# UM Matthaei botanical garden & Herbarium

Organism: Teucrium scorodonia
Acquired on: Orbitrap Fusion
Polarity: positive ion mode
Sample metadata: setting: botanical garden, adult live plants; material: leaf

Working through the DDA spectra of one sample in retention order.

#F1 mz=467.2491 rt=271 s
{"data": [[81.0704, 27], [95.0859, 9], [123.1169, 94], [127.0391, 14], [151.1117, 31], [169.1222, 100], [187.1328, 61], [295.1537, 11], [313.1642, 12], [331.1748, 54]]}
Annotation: Ion C21H39O11+, likely [M+H]+ of C21H38O11; structure open. Estimated probability 0.95.
Annotated peaks: 81.0704 = C6H9+ | 95.0859 = C7H11+ | 123.1169 = C9H15+ | 151.1117 = C10H15O+ | 169.1222 = C10H17O2+ | 187.1328 = C10H19O3+ | 331.1748 = C16H27O7+

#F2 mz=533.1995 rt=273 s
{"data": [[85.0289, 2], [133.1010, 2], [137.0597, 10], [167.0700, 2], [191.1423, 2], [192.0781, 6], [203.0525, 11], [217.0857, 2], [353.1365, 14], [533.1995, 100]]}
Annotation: Ion C25H34NaO11+, likely [M+Na]+ of C25H34O11; structure open. Estimated probability 0.93.
Annotated peaks: 85.0289 = C4H5O2+ | 133.1010 = C10H13+ | 137.0597 = C8H9O2+ | 167.0700 = C9H11O3+ | 192.0781 = C11H12O3+• | 203.0525 = C6H12NaO6+ | 217.0857 = C13H13O3+ | 353.1365 = C19H22NaO5+ | 533.1995 = C25H34NaO11+ (precursor)

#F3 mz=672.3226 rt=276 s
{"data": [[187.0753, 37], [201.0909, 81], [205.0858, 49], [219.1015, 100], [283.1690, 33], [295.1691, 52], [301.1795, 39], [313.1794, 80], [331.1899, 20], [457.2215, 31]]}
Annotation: Ion C32H50NO14+, likely [M+NH4]+ of C32H46O14; structure open. Likely class: Prenol lipids. Estimated probability 0.99.
Annotated peaks: 187.0753 = C12H11O2+ | 201.0909 = C13H13O2+ | 205.0858 = C12H13O3+ | 219.1015 = C13H15O3+ | 283.1690 = C19H23O2+ | 295.1691 = C20H23O2+ | 301.1795 = C19H25O3+ | 313.1794 = C20H25O3+ | 331.1899 = C20H27O4+

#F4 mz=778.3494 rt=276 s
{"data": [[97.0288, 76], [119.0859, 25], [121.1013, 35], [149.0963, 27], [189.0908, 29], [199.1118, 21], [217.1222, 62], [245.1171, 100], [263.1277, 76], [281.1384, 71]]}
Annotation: Ion C35H56NO18+, likely [M+NH4]+ of C35H52O18; structure open. Estimated probability 0.92.
Annotated peaks: 97.0288 = C5H5O2+ | 119.0859 = C9H11+ | 121.1013 = C9H13+ | 149.0963 = C10H13O+ | 189.0908 = C12H13O2+ | 199.1118 = C14H15O+ | 217.1222 = C14H17O2+ | 245.1171 = C15H17O3+ | 263.1277 = C15H19O4+ | 281.1384 = C15H21O5+

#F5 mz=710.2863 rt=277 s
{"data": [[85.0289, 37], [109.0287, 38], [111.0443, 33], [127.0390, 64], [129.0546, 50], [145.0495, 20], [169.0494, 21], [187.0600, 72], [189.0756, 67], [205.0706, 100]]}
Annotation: Ion C30H48NO18+, likely [M+NH4]+ of C30H44O18; structure open. Estimated probability 0.99.
Annotated peaks: 85.0289 = C4H5O2+ | 109.0287 = C6H5O2+ | 111.0443 = C6H7O2+ | 129.0546 = C6H9O3+ | 145.0495 = C6H9O4+ | 169.0494 = C8H9O4+ | 187.0600 = C8H11O5+ | 189.0756 = C8H13O5+ | 205.0706 = C8H13O6+

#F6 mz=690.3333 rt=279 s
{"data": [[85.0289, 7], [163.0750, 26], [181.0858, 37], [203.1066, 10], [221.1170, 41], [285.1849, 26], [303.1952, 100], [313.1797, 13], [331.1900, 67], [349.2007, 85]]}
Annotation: Ion C32H52NO15+, likely [M+NH4]+ of C32H48O15; structure open. Likely class: Prenol lipids. Estimated probability 0.99.
Candidates for C32H48O15 [M+NH4]+, with the chance of each: CC(CO)c1cc2c(c(O)c1OC1OC(CO)C(O)C(O)C1O)C1(C)CCCC(C)(C(=O)OC3OC(CO)C(O)C(O)C3O)C1CC2, p=0.11 | not listed, p=0.89
Annotated peaks: 85.0289 = C4H5O2+ | 163.0750 = C10H11O2+ | 181.0858 = C10H13O3+ | 203.1066 = C13H15O2+ | 221.1170 = C13H17O3+ | 285.1849 = C19H25O2+ | 303.1952 = C19H27O3+ | 313.1797 = C20H25O3+ | 331.1900 = C20H27O4+ | 349.2007 = C20H29O5+

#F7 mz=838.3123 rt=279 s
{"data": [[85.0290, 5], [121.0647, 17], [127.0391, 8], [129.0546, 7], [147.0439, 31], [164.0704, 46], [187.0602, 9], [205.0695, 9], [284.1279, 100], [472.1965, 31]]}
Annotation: Ion C39H52NO19+, likely [M+H]+ of C39H51NO19; structure open. Estimated probability 0.95.
Annotated peaks: 85.0290 = C4H5O2+ | 121.0647 = C8H9O+ | 129.0546 = C6H9O3+ | 147.0439 = C9H7O2+ | 164.0704 = C9H10NO2+ | 187.0602 = C8H11O5+ | 284.1279 = C17H18NO3+ | 472.1965 = C25H30NO8+

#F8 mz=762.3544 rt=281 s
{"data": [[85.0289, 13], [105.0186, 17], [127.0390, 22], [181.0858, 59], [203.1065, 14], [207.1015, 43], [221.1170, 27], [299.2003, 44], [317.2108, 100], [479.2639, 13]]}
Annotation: Ion C35H56NO17+, likely [M+NH4]+ of C35H52O17; structure open. Likely class: Prenol lipids. Estimated probability 0.99.
Annotated peaks: 85.0289 = C4H5O2+ | 105.0186 = C3H5O4+ | 181.0858 = C10H13O3+ | 203.1065 = C13H15O2+ | 207.1015 = C12H15O3+ | 221.1170 = C13H17O3+ | 299.2003 = C20H27O2+ | 317.2108 = C20H29O3+ | 479.2639 = C26H39O8+

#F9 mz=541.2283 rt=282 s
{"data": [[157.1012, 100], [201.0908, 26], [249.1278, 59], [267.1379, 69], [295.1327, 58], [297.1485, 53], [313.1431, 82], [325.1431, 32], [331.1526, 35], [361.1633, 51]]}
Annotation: Ion C26H37O12+, likely [M+H]+ of C26H36O12; structure open. Estimated probability 0.98.
Annotated peaks: 157.1012 = C12H13+ | 201.0908 = C13H13O2+ | 249.1278 = C18H17O+ | 267.1379 = C18H19O2+ | 295.1327 = C19H19O3+ | 297.1485 = C19H21O3+ | 313.1431 = C19H21O4+

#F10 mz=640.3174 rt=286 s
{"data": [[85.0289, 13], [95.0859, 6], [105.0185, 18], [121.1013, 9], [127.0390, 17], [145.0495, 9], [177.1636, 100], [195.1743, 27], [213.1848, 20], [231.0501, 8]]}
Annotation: Ion C28H50NO15+, likely [M+NH4]+ of C28H46O15; structure open. Likely class: Prenol lipids. Estimated probability 0.96.
Annotated peaks: 85.0289 = C4H5O2+ | 95.0859 = C7H11+ | 105.0185 = C3H5O4+ | 121.1013 = C9H13+ | 145.0495 = C6H9O4+ | 177.1636 = C13H21+ | 195.1743 = C13H23O+ | 213.1848 = C13H25O2+ | 231.0501 = C9H11O7+

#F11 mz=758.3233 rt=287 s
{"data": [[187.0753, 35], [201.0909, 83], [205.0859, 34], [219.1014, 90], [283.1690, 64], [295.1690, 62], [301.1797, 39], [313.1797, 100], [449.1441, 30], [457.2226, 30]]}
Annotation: Ion C35H52NO17+, likely [M+NH4]+ of C35H48O17; structure open. Likely class: Prenol lipids. Estimated probability 0.98.
Annotated peaks: 187.0753 = C12H11O2+ | 201.0909 = C13H13O2+ | 205.0859 = C12H13O3+ | 219.1014 = C13H15O3+ | 283.1690 = C19H23O2+ | 295.1690 = C20H23O2+ | 301.1797 = C19H25O3+ | 313.1797 = C20H25O3+ | 449.1441 = C22H25O10+ | 457.2226 = C26H33O7+

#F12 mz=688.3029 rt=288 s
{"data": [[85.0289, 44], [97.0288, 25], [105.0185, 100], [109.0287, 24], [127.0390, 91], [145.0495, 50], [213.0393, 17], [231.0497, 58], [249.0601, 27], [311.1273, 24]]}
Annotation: Ion C28H50NO18+, likely [M+NH4]+ of C28H46O18; structure open. Estimated probability 0.96.
Annotated peaks: 85.0289 = C4H5O2+ | 97.0288 = C5H5O2+ | 105.0185 = C3H5O4+ | 109.0287 = C6H5O2+ | 145.0495 = C6H9O4+ | 213.0393 = C9H9O6+ | 231.0497 = C9H11O7+ | 249.0601 = C9H13O8+ | 311.1273 = C19H19O4+
